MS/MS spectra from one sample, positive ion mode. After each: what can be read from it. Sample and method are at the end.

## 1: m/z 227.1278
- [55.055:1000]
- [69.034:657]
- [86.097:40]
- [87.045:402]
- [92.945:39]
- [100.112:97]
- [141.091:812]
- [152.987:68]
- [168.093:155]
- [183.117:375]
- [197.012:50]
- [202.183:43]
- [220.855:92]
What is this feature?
Ion C12H19O4+, likely [M+H]+ of C12H18O4; structure open. (p = 0.99). RT = 11.1 min.
Ranked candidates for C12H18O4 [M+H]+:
- 1,3-Butyleneglycol dimethacrylate, C=C(C)C(=O)OCCC(C)OC(=O)C(=C)C: 0.49
- Butane-1,4-diyl bis(2-methylprop-2-enoate), C=C(C)C(=O)OCCCCOC(=O)C(=C)C: 0.21
- 4-[(E)-but-2-enoyl]oxybutyl (E)-but-2-enoate, CC=CC(=O)OCCCCOC(=O)C=CC: 0.06
- [3-[(E)-but-2-enoyl]oxy-2-methylpropyl] (E)-but-2-enoate, CC=CC(=O)OCC(C)COC(=O)C=CC: 0.04
- something else: 0.20

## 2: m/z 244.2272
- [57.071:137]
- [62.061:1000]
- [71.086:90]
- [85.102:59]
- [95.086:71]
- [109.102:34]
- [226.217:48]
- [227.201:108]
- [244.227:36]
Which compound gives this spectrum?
N-lauroylethanolamine, CCCCCCCCCCCC(=O)NCCO or a close isomer (C14H29NO2, [M+H]+). Likely class: Organonitrogen compounds. (p = 0.93). RT = 11.0 min.
Ranked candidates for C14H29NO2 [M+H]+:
- N-lauroylethanolamine, CCCCCCCCCCCC(=O)NCCO: 0.93
- something else: 0.07

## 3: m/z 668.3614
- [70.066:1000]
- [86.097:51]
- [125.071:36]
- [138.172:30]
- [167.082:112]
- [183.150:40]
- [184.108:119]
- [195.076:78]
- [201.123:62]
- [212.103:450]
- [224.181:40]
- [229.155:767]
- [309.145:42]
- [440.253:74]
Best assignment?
Ion C30H50N7O10+, likely [M+H]+ of C30H49N7O10; structure open. (p = 1.00). RT = 4.9 min

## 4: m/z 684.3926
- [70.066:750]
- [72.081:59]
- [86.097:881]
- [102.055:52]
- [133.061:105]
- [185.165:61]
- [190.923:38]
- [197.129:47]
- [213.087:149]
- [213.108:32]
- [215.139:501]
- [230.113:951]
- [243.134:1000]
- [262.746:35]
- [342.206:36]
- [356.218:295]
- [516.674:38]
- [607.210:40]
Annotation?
Ion C31H54N7O10+, likely [M+H]+ of C31H53N7O10; structure open. Likely class: Carboxylic acids and derivatives. (p = 0.98). RT = 4.5 min

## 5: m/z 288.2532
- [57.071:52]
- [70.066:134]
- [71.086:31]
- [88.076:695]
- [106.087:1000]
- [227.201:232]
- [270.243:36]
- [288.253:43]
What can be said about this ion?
Level 2: Lauryl diethanolamide | C16H33NO3 | [M+H]+ | CCCCCCCCCCCC(=O)N(CCO)CCO The spectrum does not place double bonds or branches. RT = 10.9 min

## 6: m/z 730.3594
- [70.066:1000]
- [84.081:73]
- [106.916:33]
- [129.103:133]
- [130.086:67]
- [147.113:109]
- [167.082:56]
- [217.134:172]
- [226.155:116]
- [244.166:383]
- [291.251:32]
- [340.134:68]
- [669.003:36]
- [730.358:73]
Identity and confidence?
Ion C35H52N7O8S+, likely [M+H]+ of C35H51N7O8S; structure open. Likely class: Carboxylic acids and derivatives. (p = 0.95). RT = 5.0 min

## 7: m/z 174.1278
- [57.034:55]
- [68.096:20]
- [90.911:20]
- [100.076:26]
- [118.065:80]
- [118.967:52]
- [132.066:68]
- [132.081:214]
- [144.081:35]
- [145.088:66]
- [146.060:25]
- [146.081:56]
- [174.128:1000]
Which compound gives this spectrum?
Ion C12H16N+, likely [M+H]+ of C12H15N; structure open. (p = 0.93). RT = 7.2 min.
Ranked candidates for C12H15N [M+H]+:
- 2,2,4-Trimethyl-1,2-dihydroquinoline, CC1=CC(C)(C)Nc2ccccc21: 0.34
- something else: 0.66

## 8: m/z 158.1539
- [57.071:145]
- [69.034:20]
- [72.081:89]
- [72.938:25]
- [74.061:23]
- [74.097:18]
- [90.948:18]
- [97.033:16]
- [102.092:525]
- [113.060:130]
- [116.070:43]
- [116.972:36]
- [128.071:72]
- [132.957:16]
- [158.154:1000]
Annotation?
Ion C9H20NO+, likely [M+H]+ of C9H19NO; structure open. (p = 0.96). RT = 9.1 min

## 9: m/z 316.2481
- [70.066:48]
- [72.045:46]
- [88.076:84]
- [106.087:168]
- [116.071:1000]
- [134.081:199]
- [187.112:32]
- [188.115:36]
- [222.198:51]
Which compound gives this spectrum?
Ion formula C17H34NO4+; adduct and structure open. (p = 1.00). RT = 11.6 min

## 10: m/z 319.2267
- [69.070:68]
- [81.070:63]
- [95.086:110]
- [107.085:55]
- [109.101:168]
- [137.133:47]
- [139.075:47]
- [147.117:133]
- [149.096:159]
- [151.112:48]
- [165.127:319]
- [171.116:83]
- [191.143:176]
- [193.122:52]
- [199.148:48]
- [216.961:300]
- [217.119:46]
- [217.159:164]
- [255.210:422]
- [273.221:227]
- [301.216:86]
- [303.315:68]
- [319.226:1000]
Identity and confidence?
Ion C20H31O3+, likely [M+H]+ of C20H30O3; structure open. Likely class: Prenol lipids. (p = 0.91). RT = 11.7 min

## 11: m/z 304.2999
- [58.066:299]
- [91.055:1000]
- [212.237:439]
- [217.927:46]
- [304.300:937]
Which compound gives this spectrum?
Benzododecinium, CCCCCCCCCCCC[N+](C)(C)Cc1ccccc1 or a close isomer (C21H38N, [M]+). (p = 0.97). RT = 10.4 min.
Ranked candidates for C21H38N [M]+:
- Benzododecinium, CCCCCCCCCCCC[N+](C)(C)Cc1ccccc1: 0.97
- something else: 0.03

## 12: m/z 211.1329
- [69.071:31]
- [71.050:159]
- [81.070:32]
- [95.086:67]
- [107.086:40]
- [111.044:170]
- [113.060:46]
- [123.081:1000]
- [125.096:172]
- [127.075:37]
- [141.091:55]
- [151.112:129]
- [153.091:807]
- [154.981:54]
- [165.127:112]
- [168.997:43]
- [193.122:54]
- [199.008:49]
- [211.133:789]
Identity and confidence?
Ion formula C12H19O3+; adduct and structure open. (p = 1.00). RT = 7.8 min

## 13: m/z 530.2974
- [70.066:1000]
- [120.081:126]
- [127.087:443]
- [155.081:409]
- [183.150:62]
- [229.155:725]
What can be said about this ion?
Ion formula C27H40N5O6+; adduct and structure open. (p = 1.00). RT = 5.6 min

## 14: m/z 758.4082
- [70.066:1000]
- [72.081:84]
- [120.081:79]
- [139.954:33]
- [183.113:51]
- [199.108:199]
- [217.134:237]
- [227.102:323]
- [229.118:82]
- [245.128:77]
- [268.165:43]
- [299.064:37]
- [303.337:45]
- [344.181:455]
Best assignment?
Ion formula C37H56N7O10+; adduct and structure open. (p = 0.99). RT = 5.6 min

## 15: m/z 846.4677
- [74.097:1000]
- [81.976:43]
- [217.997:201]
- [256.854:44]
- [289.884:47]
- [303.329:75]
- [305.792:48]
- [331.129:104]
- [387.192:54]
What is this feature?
Unassigned. RT = 10.8 min

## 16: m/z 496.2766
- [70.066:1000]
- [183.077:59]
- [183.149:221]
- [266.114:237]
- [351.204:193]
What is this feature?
Ion C23H38N5O7+, likely [M+H]+ of C23H37N5O7; structure open. Likely class: Polypeptides. (p = 0.94). RT = 5.2 min.
Ranked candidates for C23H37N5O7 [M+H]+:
- CCC(C)C(NC(=O)C1CCCN1C(=O)CNC(=O)C1CCC(=O)N1)C(=O)NC(C(=O)O)C(C)C (in silico): 0.08
- CC(C)CC(NC(=O)C1CCCN1C(=O)CNC(=O)C1CCC(=O)N1)C(=O)NC(C(=O)O)C(C)C (in silico): 0.06
- something else: 0.86

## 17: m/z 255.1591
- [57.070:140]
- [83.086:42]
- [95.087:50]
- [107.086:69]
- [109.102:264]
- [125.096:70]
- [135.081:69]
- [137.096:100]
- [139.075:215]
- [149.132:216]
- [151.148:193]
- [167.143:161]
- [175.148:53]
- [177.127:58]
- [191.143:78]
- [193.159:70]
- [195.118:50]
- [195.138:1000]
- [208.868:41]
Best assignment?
Ion C14H23O4+, likely [M+H]+ of C14H22O4; structure open. (p = 0.91). RT = 9.6 min

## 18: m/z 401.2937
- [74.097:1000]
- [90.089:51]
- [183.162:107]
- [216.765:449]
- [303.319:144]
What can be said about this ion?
Unassigned. RT = 11.7 min

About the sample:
Acquired on: Q Exactive HF
Study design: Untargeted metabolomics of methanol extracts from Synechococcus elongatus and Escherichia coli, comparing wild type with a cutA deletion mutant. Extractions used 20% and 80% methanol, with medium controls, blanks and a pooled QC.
Preparation in this study: Cells extracted with 20% or 80% methanol; analysed by LC-MS/MS on a Q Exactive HF.
Run details: extract: 20% methanol; run type: medium control; medium: BG11
Study: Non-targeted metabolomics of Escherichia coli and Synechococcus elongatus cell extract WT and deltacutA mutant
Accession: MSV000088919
